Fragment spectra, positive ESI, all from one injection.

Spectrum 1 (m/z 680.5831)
- high [>40%]: 67.055 [C5H7+] 71.050 [C4H7O+] 81.071 [C6H9+] 95.086 [C7H11+] 383.316 [C23H43O4+] 407.316 [C25H43O4+] 575.503 [C37H67O4+]
- mid [10-40%]: 57.071 [C4H9+] 60.045 69.071 [C5H9+] 71.086 [C5H11+] 78.011 79.055 [C6H7+] 83.086 [C6H11+] 85.102 [C6H13+] 93.070 [C7H9+] 97.102 [C7H13+] 107.086 [C8H11+] 109.101 [C8H13+] 121.102 [C9H13+] 123.117 [C9H15+] 263.237 [C18H31O+] 382.227 495.264 662.502
- low [<10%]: 55.055 [C4H7+] 350.201 663.456
Result: C41H78NO6+; most likely C41H74O6 as [M+NH4]+. No structure assigned. Likely class: Glycerolipids. Estimated probability 0.98. It comes off at 16.3 min.

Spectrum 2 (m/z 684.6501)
- high [>40%]: 60.045 [C2H6NO+] 264.268 282.279 [C18H36NO+] 666.640 [C42H84NO4+] 684.650 [precursor]
- mid [10-40%]: 57.071 [C4H9+] 59.061 67.055 [C5H7+] 69.071 [C5H9+] 71.086 [C5H11+] 73.047 81.070 [C6H9+] 83.086 [C6H11+] 92.023 93.070 [C7H9+] 95.086 [C7H11+] 121.101 [C9H13+] 270.278 300.290 [C18H38NO2+] 359.029 368.387 386.177 404.292 648.622 667.638
- low [<10%]: 97.102 [C7H13+] 109.101 [C8H13+] 550.487
Result: C42H86NO5+; most likely C42H85NO5 as [M+H]+. No structure assigned. Likely class: Sphingolipids. Estimated probability 0.96. It comes off at 16.6 min.

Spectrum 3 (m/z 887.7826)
- high [>40%]: 67.055 [C5H7+] 69.071 [C5H9+] 81.071 [C6H9+] 95.086 [C7H11+] 109.101 [C8H13+] 587.504 [C38H67O4+] 589.518 [C33H69N2O6+] 590.522 601.518 [C34H69N2O6+]
- mid [10-40%]: 71.086 [C5H11+] 79.055 [C6H7+] 83.086 [C6H11+] 91.055 [C7H7+] 93.070 [C7H9+] 97.102 [C7H13+] 107.086 [C8H11+] 121.101 [C9H13+] 123.117 [C9H15+] 135.117 [C10H15+] 149.133 [C11H17+] 263.235 588.506 599.502 [C34H67N2O6+] 600.509 602.523
- low [<10%]: 111.117 [C8H15+] 133.101 [C10H13+] 870.762
Result: Composition C55H103N2O6+; not identified further. This ion alone may not settle the call. Estimated probability 0.91. It comes off at 18.4 min.

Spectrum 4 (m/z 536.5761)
- high [>40%]: 536.581 [precursor]
- mid [10-40%]: 57.071 [C4H9+] 71.086 [C5H11+]
- low [<10%]: 55.055 [C4H7+] 58.066 [C3H8N+] 60.045 [C2H6NO+] 67.055 [C5H7+] 69.071 [C5H9+] 73.047 81.070 [C6H9+] 83.086 [C6H11+] 85.102 [C6H13+] 91.058 92.020 95.086 [C7H11+] 97.102 [C7H13+] 109.102 [C8H13+] 123.117 [C9H15+] 149.045 167.055 195.036 268.300 [C18H38N+] 282.315 284.332 [C19H42N+] 299.062 300.064 310.347 [C21H44N+] 324.362
Result: Composition C36H74NO+; not identified further. Estimated probability 0.92. It comes off at 18.4 min.

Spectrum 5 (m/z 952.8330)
- high [>40%]: 67.055 [C5H7+] 69.071 [C5H9+] 79.055 [C6H7+] 81.070 [C6H9+] 91.055 [C7H7+] 93.070 [C7H9+] 95.086 [C7H11+] 631.566 [C41H75O4+] 651.534 653.551 [C43H73O4+]
- mid [10-40%]: 71.086 [C5H11+] 83.086 [C6H11+] 85.102 [C6H13+] 97.101 [C7H13+] 105.070 [C8H9+] 107.086 [C8H11+] 109.102 [C8H13+] 117.070 [C9H9+] 119.086 [C9H11+] 121.101 [C9H13+] 131.086 [C10H11+] 133.101 [C10H13+] 135.117 [C10H15+] 145.102 [C11H13+] 203.180 [C15H23+] 269.226 287.237 605.546
Result: Ion formula probably C61H110NO6+. It comes off at 18.8 min.

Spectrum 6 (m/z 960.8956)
- high [>40%]: 67.055 [C5H7+] 69.071 [C5H9+] 71.086 [C5H11+] 81.070 [C6H9+] 83.086 [C6H11+] 95.086 [C7H11+] 97.102 [C7H13+] 109.101 [C8H13+] 121.101 [C9H13+] 661.611 687.626 689.643
- mid [10-40%]: 79.055 [C6H7+] 85.102 [C6H13+] 93.071 [C7H9+] 111.117 [C8H15+] 123.116 [C9H15+] 135.117 [C10H15+] 149.132 [C11H17+] 549.486 561.487 575.502 577.521 [C37H69O4+] 603.532 662.612 675.629 [C44H83O4+] 703.656 960.891 [precursor]
Result: Composition C61H118NO6+; not identified further. Likely class: Glycerolipids. Estimated probability 1.00. It comes off at 19.7 min.

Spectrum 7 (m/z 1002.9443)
- high [>40%]: 81.071 [C6H9+] 83.086 [C6H11+] 95.086 [C7H11+] 97.102 [C7H13+] 109.102 [C8H13+] 703.661 [C46H87O4+] 731.691
- mid [10-40%]: 71.086 [C5H11+] 79.055 [C6H7+] 85.102 [C6H13+] 92.019 92.025 93.070 [C7H9+] 111.117 [C8H15+] 116.968 121.102 [C9H13+] 123.117 [C9H15+] 135.117 [C10H15+] 195.037 535.465 603.536 [C39H71O4+] 704.660 [C45H86NO4+] 717.671 729.672 732.687 [C47H90NO4+] 743.684 757.705
- low [<10%]: 575.499
Result: Composition C64H124NO6+; not identified further. Estimated probability 0.91. It comes off at 20.1 min.

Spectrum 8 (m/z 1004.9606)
- high [>40%]: 81.070 [C6H9+] 83.086 [C6H11+] 95.086 [C7H11+] 97.102 [C7H13+] 109.101 [C8H13+] 705.676 [C46H89O4+] 731.691 745.707 [C49H93O4+] 759.725 [C50H95O4+]
- mid [10-40%]: 71.086 [C5H11+] 85.102 [C6H13+] 111.117 [C8H15+] 123.117 [C9H15+] 509.456 537.484 577.519 591.530 605.550 703.656 706.674 [C45H88NO4+] 717.672 732.690 [C47H90NO4+] 733.700
- low [<10%]: 93.070 [C7H9+] 137.132 [C10H17+] 563.501 773.744 1004.950 [precursor]
Result: Composition C64H126NO6+; not identified further. Likely class: Glycerolipids. Estimated probability 0.90. It comes off at 20.3 min.

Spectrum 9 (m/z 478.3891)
- high [>40%]: 60.082
- mid [10-40%]: 59.061 71.086 [C5H11+] 88.076 149.023
- low [<10%]: 80.948 84.911 116.967 140.849 195.036 299.055 308.867 440.361
Result: Composition C29H52NO4+; not identified further. This ion alone may not settle the call. Estimated probability 0.94. It comes off at 20.7 min.

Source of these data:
Source: Homo sapiens
Acquired on: Q-Exactive MS
Study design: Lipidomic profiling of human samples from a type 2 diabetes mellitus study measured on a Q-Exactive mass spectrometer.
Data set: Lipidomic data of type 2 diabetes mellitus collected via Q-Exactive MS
Keywords: metabolomics
Accession: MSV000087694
